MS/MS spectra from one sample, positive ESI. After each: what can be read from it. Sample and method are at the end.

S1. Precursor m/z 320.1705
  m/z 83.0493 (I=49) (C5H7O+)
  m/z 101.0596 (I=44) (C5H9O2+)
  m/z 111.0440 (I=571) (C6H7O2+)
  m/z 143.0703 (I=999) (C7H11O3+ (loss of C7H15NO4))
  m/z 271.1174 (I=132) (C13H19O6+ (loss of CH7NO))
ID: The ion is C14H26NO7+. Estimated probability 1.00. RT 10.0 min.

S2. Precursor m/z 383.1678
  m/z 151.0364 (I=10)
  m/z 157.0858 (I=26) (C8H13O3+)
  m/z 183.0626 (I=16) (C7H12NaO4+)
  m/z 255.1203 (I=245) (C11H20NaO5+ (loss of C6H8O3))
  m/z 279.0838 (I=105) (C12H16NaO6+ (loss of C5H12O2))
  m/z 311.1089 (I=24) (C13H20NaO7+ (loss of C4H8O))
  m/z 383.1677 (I=999) (C17H28NaO8+ precursor)
ID: The ion is C17H28NaO8+. Estimated probability 0.92. RT 10.0 min.

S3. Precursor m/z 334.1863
  m/z 79.0767 (I=35)
  m/z 100.9327 (I=37)
  m/z 101.0599 (I=37)
  m/z 111.0442 (I=479) (C6H7O2+)
  m/z 143.0703 (I=999) (C7H11O3+ (loss of C8H17NO4))
  m/z 152.9203 (I=32)
  m/z 271.1178 (I=195) (C13H19O6+ (loss of C2H9NO))
  m/z 316.1169 (I=87)
  m/z 332.2769 (I=38)
ID: Ion C15H28NO7+, likely [M+NH4]+ of C15H24O7; structure open. Estimated probability 0.90. RT 10.0 min.

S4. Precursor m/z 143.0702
  m/z 79.0181 (I=999) (C5H3O+ (loss of C2H8O2))
  m/z 83.0493 (I=274) (C5H7O+ (loss of C2H4O2))
  m/z 88.0232 (I=422)
  m/z 101.0598 (I=68) (C5H9O2+ (loss of C2H2O))
  m/z 111.0441 (I=338) (C6H7O2+ (loss of CH4O))
  m/z 120.0236 (I=43)
  m/z 143.0703 (I=57) (C7H11O3+ precursor)
ID: The ion is C7H11O3+. Estimated probability 1.00. RT 10.0 min.
Ranked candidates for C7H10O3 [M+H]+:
4,4-dimethoxycyclopent-2-en-1-one, COC1(OC)C=CC(=O)C1: 25%
3,4-dimethoxycyclopent-2-en-1-one, COC1=CC(=O)CC1OC: 11%
3,5-dimethoxycyclopent-2-en-1-one, COC1=CC(=O)C(OC)C1: 3%
other: 61%

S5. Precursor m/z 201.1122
  m/z 81.0700 (I=66) (C6H9+ (loss of C4H8O4))
  m/z 83.0493 (I=413) (C5H7O+ (loss of C5H10O3))
  m/z 87.0443 (I=38)
  m/z 101.0598 (I=553) (C5H9O2+ (loss of C5H8O2))
  m/z 111.0441 (I=771) (C6H7O2+ (loss of C4H10O2))
  m/z 129.0546 (I=982) (C6H9O3+ (loss of C4H8O))
  m/z 131.9739 (I=128)
  m/z 141.0910 (I=999) (C8H13O2+ (loss of C2H4O2))
  m/z 149.9842 (I=32)
  m/z 159.9691 (I=33)
  m/z 183.1016 (I=38)
  m/z 201.1131 (I=186) (C10H17O4+ precursor)
ID: The ion is C10H17O4+. Estimated probability 0.99. RT 10.0 min.

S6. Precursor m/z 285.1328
  m/z 81.0701 (I=126) (C6H9+)
  m/z 83.0493 (I=187) (C5H7O+)
  m/z 109.0649 (I=141) (C7H9O+ (loss of C7H12O5))
  m/z 111.0441 (I=979) (C6H7O2+ (loss of C8H14O4))
  m/z 115.0389 (I=390) (C5H7O3+ (loss of C9H14O3))
  m/z 123.0805 (I=162) (C8H11O+ (loss of C6H10O5))
  m/z 143.0703 (I=999) (C7H11O3+ (loss of C7H10O3))
  m/z 147.0807 (I=148) (C10H11O+ (loss of C4H10O5))
  m/z 151.0755 (I=204) (C9H11O2+ (loss of C5H10O4))
  m/z 165.0912 (I=243) (C10H13O2+ (loss of C4H8O4))
  m/z 175.0754 (I=177) (C11H11O2+ (loss of C3H10O4))
  m/z 193.0857 (I=794) (C11H13O3+ (loss of C3H8O3))
  m/z 207.1016 (I=428) (C12H15O3+ (loss of C2H6O3))
  m/z 211.0964 (I=214) (C11H15O4+ (loss of C3H6O2))
  m/z 221.0807 (I=195) (C12H13O4+ (loss of C2H8O2))
  m/z 225.1122 (I=987) (C12H17O4+ (loss of C2H4O2))
  m/z 235.0970 (I=159) (C13H15O4+ (loss of CH6O2))
  m/z 267.1225 (I=288) (C14H19O5+ (loss of H2O))
ID: The ion is C14H21O6+. Estimated probability 0.99. RT 10.0 min.

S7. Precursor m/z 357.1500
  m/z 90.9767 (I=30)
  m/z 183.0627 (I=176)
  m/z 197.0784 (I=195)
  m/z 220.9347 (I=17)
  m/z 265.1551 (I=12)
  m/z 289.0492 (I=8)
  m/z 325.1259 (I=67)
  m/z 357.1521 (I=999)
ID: Not annotated. RT 10.0 min.

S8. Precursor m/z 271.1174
  m/z 83.0493 (I=155) (C5H7O+ (loss of C8H12O5))
  m/z 101.0597 (I=104) (C5H9O2+ (loss of C8H10O4))
  m/z 111.0440 (I=999) (C6H7O2+ (loss of C7H12O4))
  m/z 143.0703 (I=997) (C7H11O3+ (loss of C6H8O3))
ID: Ion formula probably C13H19O6+. Estimated probability 0.68. RT 10.1 min.

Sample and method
Organism or sample type: Serratia plymuthica
Acquired on: Q-Exactive
Preparation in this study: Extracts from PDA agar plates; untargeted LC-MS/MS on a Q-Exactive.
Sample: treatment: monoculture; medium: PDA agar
Title: Fusarium - Serratia Interaction
Keywords: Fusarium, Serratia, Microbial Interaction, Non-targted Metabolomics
